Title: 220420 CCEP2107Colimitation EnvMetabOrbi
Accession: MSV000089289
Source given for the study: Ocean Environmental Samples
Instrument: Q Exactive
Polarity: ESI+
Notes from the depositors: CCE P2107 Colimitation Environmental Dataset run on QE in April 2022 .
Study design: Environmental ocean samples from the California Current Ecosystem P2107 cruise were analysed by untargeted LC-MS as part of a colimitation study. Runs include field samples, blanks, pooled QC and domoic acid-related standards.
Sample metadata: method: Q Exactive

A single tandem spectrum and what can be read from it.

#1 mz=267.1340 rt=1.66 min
mz 110.060 int 2 ann C6H8NO+
mz 133.101 int 2 ann C10H13+
mz 138.091 int 3 ann C8H12NO+
mz 151.062 int 2
mz 161.096 int 2 ann C11H13O+
mz 204.102 int 3 ann C12H14NO2+ (CH5NO2 lost)
mz 205.097 int 5 ann C11H13N2O2+ (C2H6O2 lost)
mz 205.134 int 2 ann C12H17N2O+ (CH2O3 lost)
mz 206.118 int 2 ann C12H16NO2+ (CH3NO2 lost)
mz 207.077 int 2 ann C10H11N2O3+ (C3H8O lost)
mz 208.097 int 3 ann C11H14NO3+ (C2H5NO lost)
mz 221.095 int 4
mz 221.131 int 5
mz 222.112 int 6 ann C12H16NO3+ (CH3NO lost)
mz 223.108 int 3 ann C11H15N2O3+ (C2H4O lost)
mz 231.115 int 4
mz 232.097 int 3 ann C13H14NO3+ (H2O + NH3 lost)
mz 235.108 int 3 ann C12H15N2O3+ (CH4O lost)
mz 249.088 int 10
mz 249.124 int 20 ann C13H17N2O3+ (H2O lost)
mz 250.106 int 9
mz 267.135 int 100 ann C13H19N2O4+ precursor
What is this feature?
Ion formula C13H19N2O4+; adduct and structure open.
